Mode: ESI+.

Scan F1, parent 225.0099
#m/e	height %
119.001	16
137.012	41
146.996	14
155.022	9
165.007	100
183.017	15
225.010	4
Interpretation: Ion formula probably C7H10KN2O2S+. It comes off at 1.2 min.
Assigned peaks: 225.010 C7H10KN2O2S+ precursor; 165.007 C5H6KN2O2+ loss of C2H4S; 155.022 C4H8KN2O2+ loss of C3H2S; 146.996 C5H4KN2O+ loss of C2H6OS; 137.012 C4H6KN2O+ loss of C3H4OS; 119.001 C4H4KN2+

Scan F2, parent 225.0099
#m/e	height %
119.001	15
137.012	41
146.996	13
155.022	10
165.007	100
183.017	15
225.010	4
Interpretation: Ion formula probably C7H10KN2O2S+. It comes off at 1.3 min.
Assigned peaks: 225.010 C7H10KN2O2S+ precursor; 165.007 C5H6KN2O2+ loss of C2H4S; 155.022 C4H8KN2O2+ loss of C3H2S; 146.996 C5H4KN2O+ loss of C2H6OS; 137.012 C4H6KN2O+ loss of C3H4OS; 119.001 C4H4KN2+

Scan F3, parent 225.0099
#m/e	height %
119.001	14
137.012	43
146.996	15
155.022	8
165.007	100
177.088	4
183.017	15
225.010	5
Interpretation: Ion formula probably C7H10KN2O2S+. It comes off at 1.3 min.
Assigned peaks: 225.010 C7H10KN2O2S+ precursor; 165.007 C5H6KN2O2+ loss of C2H4S; 155.022 C4H8KN2O2+ loss of C3H2S; 146.996 C5H4KN2O+ loss of C2H6OS; 137.012 C4H6KN2O+ loss of C3H4OS; 119.001 C4H4KN2+

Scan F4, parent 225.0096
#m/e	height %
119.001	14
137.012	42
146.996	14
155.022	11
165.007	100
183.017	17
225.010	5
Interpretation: Ion formula probably C7H10KN2O2S+. It comes off at 1.4 min.
Assigned peaks: 225.010 C7H10KN2O2S+ precursor; 165.007 C5H6KN2O2+ loss of C2H4S; 155.022 C4H8KN2O2+ loss of C3H2S; 146.996 C5H4KN2O+ loss of C2H6OS; 137.012 C4H6KN2O+ loss of C3H4OS; 119.001 C4H4KN2+

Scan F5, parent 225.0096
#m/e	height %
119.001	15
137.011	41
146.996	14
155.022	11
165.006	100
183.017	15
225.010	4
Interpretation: Ion formula probably C7H10KN2O2S+. It comes off at 1.4 min.
Assigned peaks: 225.010 C7H10KN2O2S+ precursor; 165.006 C5H6KN2O2+ loss of C2H4S; 155.022 C4H8KN2O2+ loss of C3H2S; 146.996 C5H4KN2O+ loss of C2H6OS; 137.011 C4H6KN2O+ loss of C3H4OS; 119.001 C4H4KN2+

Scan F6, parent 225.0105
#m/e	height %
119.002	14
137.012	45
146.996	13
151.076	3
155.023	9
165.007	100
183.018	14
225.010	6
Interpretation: Ion formula probably C7H10KN2O2S+. It comes off at 1.4 min.
Assigned peaks: 225.010 C7H10KN2O2S+ precursor; 165.007 C5H6KN2O2+ loss of C2H4S; 155.023 C4H8KN2O2+ loss of C3H2S; 146.996 C5H4KN2O+ loss of C2H6OS; 137.012 C4H6KN2O+ loss of C3H4OS; 119.002 C4H4KN2+

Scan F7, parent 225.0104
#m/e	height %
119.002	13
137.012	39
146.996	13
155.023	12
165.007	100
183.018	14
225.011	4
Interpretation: Ion formula probably C7H10KN2O2S+. It comes off at 1.5 min.
Assigned peaks: 225.011 C7H10KN2O2S+ precursor; 165.007 C5H6KN2O2+ loss of C2H4S; 155.023 C4H8KN2O2+ loss of C3H2S; 146.996 C5H4KN2O+ loss of C2H6OS; 137.012 C4H6KN2O+ loss of C3H4OS; 119.002 C4H4KN2+

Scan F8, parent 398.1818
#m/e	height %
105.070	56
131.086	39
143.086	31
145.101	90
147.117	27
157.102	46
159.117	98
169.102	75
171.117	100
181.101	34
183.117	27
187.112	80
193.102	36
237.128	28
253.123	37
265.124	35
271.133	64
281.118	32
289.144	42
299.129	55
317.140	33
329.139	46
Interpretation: Ion C19H28NO8+, likely [M+NH4]+ of C19H24O8; structure open. It comes off at 1.5 min.
Assigned peaks: 317.140 C18H21O5+ loss of CH7NO3; 299.129 C18H19O4+ loss of CH9NO4; 289.144 C17H21O4+; 281.118 C18H17O3+; 271.133 C17H19O3+; 265.124 C18H17O2+; 253.123 C17H17O2+; 237.128 C17H17O+; 193.102 C15H13+; 187.112 C13H15O+; 183.117 C14H15+; 181.101 C14H13+; 171.117 C13H15+; 169.102 C13H13+; 159.117 C12H15+; 157.102 C12H13+; 147.117 C11H15+; 145.101 C11H13+; 143.086 C11H11+; 131.086 C10H11+; 105.070 C8H9+

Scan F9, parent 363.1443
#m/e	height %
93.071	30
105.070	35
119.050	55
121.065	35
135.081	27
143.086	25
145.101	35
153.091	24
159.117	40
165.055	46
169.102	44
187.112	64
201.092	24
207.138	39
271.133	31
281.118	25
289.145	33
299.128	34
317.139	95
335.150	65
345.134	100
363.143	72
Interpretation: Ion C19H23O7+, likely [M+H]+ of C19H22O7; structure open. It comes off at 1.5 min.
Assigned peaks: 363.143 C19H23O7+ precursor; 345.134 C19H21O6+ loss of H2O; 335.150 C18H23O6+ loss of CO; 317.139 C18H21O5+ loss of CH2O2; 299.128 C18H19O4+ loss of CH2O2 + H2O; 289.145 C17H21O4+ loss of C2H2O3; 281.118 C18H17O3+ loss of CH6O4; 271.133 C17H19O3+ loss of C2H4O4; 207.138 C13H19O2+; 201.092 C13H13O2+; 187.112 C13H15O+; 169.102 C13H13+; 165.055 C9H9O3+; 159.117 C12H15+; 153.091 C9H13O2+; 145.101 C11H13+; 143.086 C11H11+; 135.081 C9H11O+; 121.065 C8H9O+; 119.050 C8H7O+; 105.070 C8H9+; 93.071 C7H9+

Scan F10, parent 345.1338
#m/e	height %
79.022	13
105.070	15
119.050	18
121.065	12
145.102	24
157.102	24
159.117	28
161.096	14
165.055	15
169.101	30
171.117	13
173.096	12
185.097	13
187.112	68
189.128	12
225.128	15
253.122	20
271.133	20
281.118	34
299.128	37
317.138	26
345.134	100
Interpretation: Ion formula C19H21O6+; adduct and structure open. It comes off at 1.5 min.
Assigned peaks: 345.134 C19H21O6+ precursor; 317.138 C18H21O5+ loss of CO; 299.128 C18H19O4+ loss of CH2O2; 281.118 C18H17O3+ loss of CH2O2 + H2O; 271.133 C17H19O3+ loss of C2H2O3; 253.122 C17H17O2+ loss of C2H4O4; 225.128 C16H17O+; 189.128 C13H17O+; 187.112 C13H15O+; 185.097 C13H13O+; 173.096 C12H13O+; 171.117 C13H15+; 169.101 C13H13+; 165.055 C9H9O3+; 161.096 C11H13O+; 159.117 C12H15+; 157.102 C12H13+; 145.102 C11H13+; 121.065 C8H9O+; 119.050 C8H7O+; 105.070 C8H9+

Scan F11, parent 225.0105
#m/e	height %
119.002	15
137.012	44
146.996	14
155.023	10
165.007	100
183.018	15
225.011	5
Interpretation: Ion formula probably C7H10KN2O2S+. It comes off at 1.5 min.
Assigned peaks: 225.011 C7H10KN2O2S+ precursor; 165.007 C5H6KN2O2+ loss of C2H4S; 155.023 C4H8KN2O2+ loss of C3H2S; 146.996 C5H4KN2O+ loss of C2H6OS; 137.012 C4H6KN2O+ loss of C3H4OS; 119.002 C4H4KN2+

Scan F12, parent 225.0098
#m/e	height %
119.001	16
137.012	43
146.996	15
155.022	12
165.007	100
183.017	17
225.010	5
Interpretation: Ion formula probably C7H10KN2O2S+. It comes off at 1.6 min.
Assigned peaks: 225.010 C7H10KN2O2S+ precursor; 165.007 C5H6KN2O2+ loss of C2H4S; 155.022 C4H8KN2O2+ loss of C3H2S; 146.996 C5H4KN2O+ loss of C2H6OS; 137.012 C4H6KN2O+ loss of C3H4OS; 119.001 C4H4KN2+

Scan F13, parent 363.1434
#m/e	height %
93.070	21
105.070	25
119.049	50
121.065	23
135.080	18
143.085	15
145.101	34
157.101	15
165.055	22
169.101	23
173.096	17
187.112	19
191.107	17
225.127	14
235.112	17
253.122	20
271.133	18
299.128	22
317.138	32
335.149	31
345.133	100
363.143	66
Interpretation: Ion C19H23O7+, likely [M+H]+ of C19H22O7; structure open. It comes off at 1.6 min.
Chance of each structure for C19H22O7 [M+H]+: Diosbulbin C, CC12CC(c3ccoc3)OC13CC(OC3=O)C1C(C(=O)O)CC(O)CC12 (0.07); CC12COC3OCC4(C(CC1O)OC(=O)C15CC(CCC14)C(=O)C5=O)C32 (0.06); CC12CCC3OC(=O)C45CC(CC(O)C4C34COC(OC1)C24)C(=O)C5=O (0.04); none of these (0.83)
Assigned peaks: 363.143 C19H23O7+ precursor; 345.133 C19H21O6+ loss of H2O; 335.149 C18H23O6+ loss of CO; 317.138 C18H21O5+ loss of CH2O2; 299.128 C18H19O4+ loss of CH2O2 + H2O; 271.133 C17H19O3+ loss of C2H4O4; 253.122 C17H17O2+; 235.112 C17H15O+; 225.127 C16H17O+; 191.107 C12H15O2+; 187.112 C13H15O+; 173.096 C12H13O+; 169.101 C13H13+; 165.055 C9H9O3+; 157.101 C12H13+; 145.101 C11H13+; 143.085 C11H11+; 135.080 C9H11O+; 121.065 C8H9O+; 119.049 C8H7O+; 105.070 C8H9+; 93.070 C7H9+

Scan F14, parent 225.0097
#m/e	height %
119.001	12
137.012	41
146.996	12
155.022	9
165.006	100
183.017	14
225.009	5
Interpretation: Ion formula probably C7H10KN2O2S+. It comes off at 1.6 min.
Assigned peaks: 225.009 C7H10KN2O2S+ precursor; 165.006 C5H6KN2O2+ loss of C2H4S; 155.022 C4H8KN2O2+ loss of C3H2S; 146.996 C5H4KN2O+ loss of C2H6OS; 137.012 C4H6KN2O+ loss of C3H4OS; 119.001 C4H4KN2+

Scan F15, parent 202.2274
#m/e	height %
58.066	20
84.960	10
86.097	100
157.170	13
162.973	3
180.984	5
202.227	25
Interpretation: Ion formula C11H28N3+; adduct and structure open. Likely class: Organonitrogen compounds. It comes off at 1.6 min.
Chance of each structure for C11H27N3 [M+H]+: 2,6,10-Trimethyl-2,6,10-triazaundecane, CN(C)CCCN(C)CCCN(C)C (0.51); none of these (0.49)
Assigned peaks: 202.227 C11H28N3+ precursor; 157.170 C9H21N2+ loss of C2H7N; 86.097 C5H12N+; 58.066 C3H8N+

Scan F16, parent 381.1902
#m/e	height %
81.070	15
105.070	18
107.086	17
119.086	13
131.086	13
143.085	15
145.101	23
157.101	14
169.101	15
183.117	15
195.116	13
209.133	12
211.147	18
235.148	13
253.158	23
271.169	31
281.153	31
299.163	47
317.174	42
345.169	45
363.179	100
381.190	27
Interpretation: Ion C20H29O7+, likely [M+H]+ of C20H28O7; structure open. It comes off at 1.6 min.
Assigned peaks: 381.190 C20H29O7+ precursor; 363.179 C20H27O6+ loss of H2O; 345.169 C20H25O5+ loss of 2 H2O; 317.174 C19H25O4+ loss of CH2O2 + H2O; 299.163 C19H23O3+ loss of CH6O4; 281.153 C19H21O2+; 271.169 C18H23O2+; 253.158 C18H21O+; 235.148 C18H19+; 211.147 C16H19+; 209.133 C16H17+; 195.116 C15H15+; 183.117 C14H15+; 169.101 C13H13+; 157.101 C12H13+; 145.101 C11H13+; 143.085 C11H11+; 131.086 C10H11+; 119.086 C9H11+; 107.086 C8H11+; 105.070 C8H9+; 81.070 C6H9+

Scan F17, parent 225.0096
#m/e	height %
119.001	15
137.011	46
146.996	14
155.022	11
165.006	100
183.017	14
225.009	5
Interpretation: Ion formula probably C7H10KN2O2S+. It comes off at 1.7 min.
Assigned peaks: 225.009 C7H10KN2O2S+ precursor; 165.006 C5H6KN2O2+ loss of C2H4S; 155.022 C4H8KN2O2+ loss of C3H2S; 146.996 C5H4KN2O+ loss of C2H6OS; 137.011 C4H6KN2O+ loss of C3H4OS; 119.001 C4H4KN2+

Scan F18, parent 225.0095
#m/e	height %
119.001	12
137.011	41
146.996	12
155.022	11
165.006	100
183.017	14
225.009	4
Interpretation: Ion formula C7H10KN2O2S+; adduct and structure open. It comes off at 1.7 min.
Assigned peaks: 225.009 C7H10KN2O2S+ precursor; 165.006 C5H6KN2O2+ loss of C2H4S; 155.022 C4H8KN2O2+ loss of C3H2S; 146.996 C5H4KN2O+ loss of C2H6OS; 137.011 C4H6KN2O+ loss of C3H4OS; 119.001 C4H4KN2+

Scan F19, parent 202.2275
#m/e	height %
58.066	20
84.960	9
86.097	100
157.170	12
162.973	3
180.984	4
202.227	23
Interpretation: Ion formula C11H28N3+; adduct and structure open. Likely class: Organonitrogen compounds. It comes off at 1.7 min.
Chance of each structure for C11H27N3 [M+H]+: 2,6,10-Trimethyl-2,6,10-triazaundecane, CN(C)CCCN(C)CCCN(C)C (0.51); none of these (0.49)
Assigned peaks: 202.227 C11H28N3+ precursor; 157.170 C9H21N2+ loss of C2H7N; 86.097 C5H12N+; 58.066 C3H8N+

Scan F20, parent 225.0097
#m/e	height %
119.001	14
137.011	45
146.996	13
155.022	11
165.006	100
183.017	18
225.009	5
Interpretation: Ion formula probably C7H10KN2O2S+. It comes off at 1.7 min.
Assigned peaks: 225.009 C7H10KN2O2S+ precursor; 165.006 C5H6KN2O2+ loss of C2H4S; 155.022 C4H8KN2O2+ loss of C3H2S; 146.996 C5H4KN2O+ loss of C2H6OS; 137.011 C4H6KN2O+ loss of C3H4OS; 119.001 C4H4KN2+

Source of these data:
Organism or sample type: Tabernaemontana coffeoides
MS platform: Q Exactive
Extract: ethyl acetate (100%)
Material: leaves
Method: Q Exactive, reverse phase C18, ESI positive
Dataset: sdiv ecometabolomics toydataset
MassIVE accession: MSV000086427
